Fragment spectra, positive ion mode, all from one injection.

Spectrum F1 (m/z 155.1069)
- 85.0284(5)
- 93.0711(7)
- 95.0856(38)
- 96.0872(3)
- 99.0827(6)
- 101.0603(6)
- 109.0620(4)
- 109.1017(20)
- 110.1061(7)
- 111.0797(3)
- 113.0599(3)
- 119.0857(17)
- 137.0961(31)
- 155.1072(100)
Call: The ion is C9H15O2+. (p = 1.00). Retention time: 231 s.
Assigned peaks: 155.1072 = precursor; 137.0961 = C9H13O+ (H2O lost); 119.0857 = C9H11+ (2 H2O lost); 113.0599 = C6H9O2+ (C3H6 lost); 111.0797 = C7H11O+ (C2H4O lost); 109.1017 = C8H13+ (CH2O2 lost); 101.0603 = C5H9O2+ (C4H6 lost); 95.0856 = C7H11+ (C2H4O2 lost); 85.0284 = C4H5O2+ (C5H10 lost)

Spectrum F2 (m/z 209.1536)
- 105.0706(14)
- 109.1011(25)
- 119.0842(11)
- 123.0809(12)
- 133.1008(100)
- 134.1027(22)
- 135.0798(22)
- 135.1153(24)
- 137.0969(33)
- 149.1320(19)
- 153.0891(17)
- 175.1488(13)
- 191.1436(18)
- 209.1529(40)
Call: The ion is C13H21O2+. (p = 1.00). Retention time: 232 s.
Assigned peaks: 209.1529 = precursor; 191.1436 = C13H19O+ (H2O lost); 149.1320 = C11H17+ (C2H4O2 lost); 137.0969 = C9H13O+ (C4H8O lost); 135.0798 = C9H11O+ (C4H10O lost); 133.1008 = C10H13+ (C3H8O2 lost); 123.0809 = C8H11O+ (C5H10O lost); 109.1011 = C8H13+; 105.0706 = C8H9+

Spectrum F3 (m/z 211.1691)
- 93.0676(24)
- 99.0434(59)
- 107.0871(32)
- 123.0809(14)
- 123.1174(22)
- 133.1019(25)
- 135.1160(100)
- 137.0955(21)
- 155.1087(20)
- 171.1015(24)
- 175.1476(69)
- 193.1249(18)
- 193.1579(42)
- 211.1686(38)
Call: The ion is C13H23O2+. (p = 0.99). Retention time: 252 s.
Assigned peaks: 211.1686 = precursor; 193.1579 = C13H21O+ (H2O lost); 175.1476 = C13H19+ (2 H2O lost); 137.0955 = C9H13O+ (C4H10O lost); 135.1160 = C10H15+ (C3H8O2 lost); 133.1019 = C10H13+ (C3H10O2 lost); 123.1174 = C9H15+ (C4H8O2 lost); 123.0809 = C8H11O+ (C5H12O lost); 99.0434 = C5H7O2+

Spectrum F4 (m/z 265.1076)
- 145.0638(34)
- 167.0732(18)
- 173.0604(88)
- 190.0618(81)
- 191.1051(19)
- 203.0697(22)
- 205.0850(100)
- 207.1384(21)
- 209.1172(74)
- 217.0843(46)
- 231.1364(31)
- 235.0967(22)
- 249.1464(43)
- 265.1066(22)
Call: The ion is C14H17O5+. (p = 1.00). Retention time: 207 s.
Assigned peaks: 265.1066 = precursor; 235.0967 = C13H15O4+ (CH2O lost); 209.1172 = C12H17O3+ (C2O2 lost); 205.0850 = C12H13O3+ (C2H4O2 lost); 203.0697 = C12H11O3+ (C2H6O2 lost); 190.0618 = C11H10O3+•; 173.0604 = C11H9O2+ (C3H8O3 lost); 145.0638 = C10H9O+
Possible structures for C14H16O5 [M+H]+ (probability): 0.13 COC(=O)C=CC=Cc1cc(OC)c(O)c(OC)c1; 0.87 not listed

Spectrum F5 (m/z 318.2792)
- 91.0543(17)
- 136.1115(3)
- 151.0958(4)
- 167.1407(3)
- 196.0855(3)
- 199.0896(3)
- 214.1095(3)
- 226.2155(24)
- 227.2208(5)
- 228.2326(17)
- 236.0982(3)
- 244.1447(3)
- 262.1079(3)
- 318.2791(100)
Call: The ion is C21H36NO+. (p = 0.99). Retention time: 273 s.
Assigned peaks: 318.2791 = precursor; 228.2326 = C14H30NO+ (C7H6 lost); 226.2155 = C14H28NO+ (C7H8 lost); 136.1115 = C9H14N+; 91.0543 = C7H7+

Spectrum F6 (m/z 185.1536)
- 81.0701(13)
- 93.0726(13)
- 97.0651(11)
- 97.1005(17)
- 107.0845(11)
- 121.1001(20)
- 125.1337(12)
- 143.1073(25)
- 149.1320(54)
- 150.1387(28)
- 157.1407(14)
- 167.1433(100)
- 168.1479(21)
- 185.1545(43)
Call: The ion is C11H21O2+. Likely class: Lactones. (p = 1.00). Retention time: 290 s.
Assigned peaks: 185.1545 = precursor; 167.1433 = C11H19O+ (H2O lost); 149.1320 = C11H17+ (2 H2O lost); 143.1073 = C8H15O2+ (C3H6 lost); 107.0845 = C8H11+ (C3H10O2 lost); 97.1005 = C7H13+ (C4H8O2 lost); 97.0651 = C6H9O+ (C5H12O lost); 81.0701 = C6H9+
Possible structures for C11H20O2 [M+H]+ (probability): 0.10 delta-Undecalactone, CCCCCCC1CCCC(=O)O1; 0.07 CCCCCCC1(C)CCC(=O)O1; 0.06 7-pentyloxepan-2-one, CCCCCC1CCCCC(=O)O1; 0.04 gamma-Undecalactone, CCCCCCCC1CCC(=O)O1; 0.73 not listed

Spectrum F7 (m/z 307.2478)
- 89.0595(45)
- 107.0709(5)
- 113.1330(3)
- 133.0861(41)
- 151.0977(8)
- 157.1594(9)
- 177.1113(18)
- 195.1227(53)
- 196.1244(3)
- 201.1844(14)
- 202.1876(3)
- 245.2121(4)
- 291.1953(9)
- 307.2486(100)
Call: The ion is C16H35O5+. (p = 1.00). Retention time: 326 s.
Assigned peaks: 307.2486 = precursor; 245.2121 = C14H29O3+ (C2H6O2 lost); 201.1844 = C12H25O2+; 195.1227 = C8H19O5+; 177.1113 = C8H17O4+; 157.1594 = C10H21O+; 133.0861 = C6H13O3+; 113.1330 = C8H17+; 107.0709 = C4H11O3+; 89.0595 = C4H9O2+

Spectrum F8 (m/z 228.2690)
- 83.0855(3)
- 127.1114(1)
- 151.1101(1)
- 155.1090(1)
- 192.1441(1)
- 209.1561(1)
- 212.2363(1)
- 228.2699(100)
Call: The ion is C15H34N+. (p = 0.99). Retention time: 326 s.
Assigned peaks: 228.2699 = precursor; 212.2363 = C14H30N+ (CH4 lost); 83.0855 = C6H11+

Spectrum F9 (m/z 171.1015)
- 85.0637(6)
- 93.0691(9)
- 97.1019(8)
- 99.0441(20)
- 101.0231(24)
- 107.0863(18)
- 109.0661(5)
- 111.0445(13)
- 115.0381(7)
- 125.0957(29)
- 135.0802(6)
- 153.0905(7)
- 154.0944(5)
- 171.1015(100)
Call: The ion is C9H15O3+. (p = 1.00). Retention time: 253 s.
Assigned peaks: 171.1015 = precursor; 153.0905 = C9H13O2+ (H2O lost); 135.0802 = C9H11O+ (2 H2O lost); 125.0957 = C8H13O+ (CH2O2 lost); 115.0381 = C5H7O3+ (C4H8 lost); 111.0445 = C6H7O2+ (C3H8O lost); 107.0863 = C8H11+ (CH2O2 + H2O lost); 101.0231 = C4H5O3+ (C5H10 lost); 99.0441 = C5H7O2+ (C4H8O lost); 97.1019 = C7H13+ (C2H2O3 lost); 93.0691 = C7H9+ (C2H6O3 lost); 85.0637 = C5H9O+ (C4H6O2 lost)

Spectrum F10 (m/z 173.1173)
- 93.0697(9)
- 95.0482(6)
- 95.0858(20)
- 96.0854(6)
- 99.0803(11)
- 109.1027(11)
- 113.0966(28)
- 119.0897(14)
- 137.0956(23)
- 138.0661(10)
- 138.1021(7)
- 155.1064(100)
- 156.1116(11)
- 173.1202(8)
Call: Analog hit: gamma-Decalactone | CCCCCCC1CCC(=O)O1 | [M+H]+ | delta +1.9793 | +O -CH2. Ion C9H17O3+, neutral C9H16O3. Treat the relationship as a lead only. Retention time: 233 s.
Assigned peaks: 155.1064 = C9H15O2+ (H2O lost); 137.0956 = C9H13O+ (2 H2O lost); 113.0966 = C7H13O+ (C2H4O2 lost); 95.0858 = C7H11+ (C2H6O3 lost); 95.0482 = C6H7O+ (C3H10O2 lost); 93.0697 = C7H9+ (C2H8O3 lost)

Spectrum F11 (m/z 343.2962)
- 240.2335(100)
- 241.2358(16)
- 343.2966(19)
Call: The ion is C19H39N2O3+. Likely class: Carboxylic acids and derivatives. (p = 1.00). Retention time: 294 s.
Assigned peaks: 343.2966 = precursor; 240.2335 = C15H30NO+

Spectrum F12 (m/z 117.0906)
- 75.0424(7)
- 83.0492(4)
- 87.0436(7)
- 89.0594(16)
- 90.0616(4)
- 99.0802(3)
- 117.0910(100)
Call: Likely formula C6H12O2 ([M+H]+, ion C6H13O2+). (p = 0.98). Retention time: 220 s.
Assigned peaks: 117.0910 = precursor; 99.0802 = C6H11O+ (H2O lost); 89.0594 = C4H9O2+ (C2H4 lost); 87.0436 = C4H7O2+ (C2H6 lost); 83.0492 = C5H7O+ (CH6O lost)
Possible structures for C6H12O2 [M+H]+ (probability): 0.37 hexanoate, CCCCCC(=O)O; 0.07 4-Methylvaleric acid, CC(C)CCC(=O)O; 0.04 2-Methylvaleric Acid, CCCC(C)C(=O)O; 0.03 2,2-dimethylbutyric acid, CCC(C)(C)C(=O)O; 0.03 2-ethylbutyric acid, CCC(CC)C(=O)O; 0.46 not listed

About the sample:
Listed for the study as a whole: Homo sapiens, environmental samples
Mass spectrometer: maXis
Preparation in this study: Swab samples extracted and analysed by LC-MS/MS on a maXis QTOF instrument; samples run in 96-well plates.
Material: house floor surface
Title: Amazon skin and environmental samples
Accession: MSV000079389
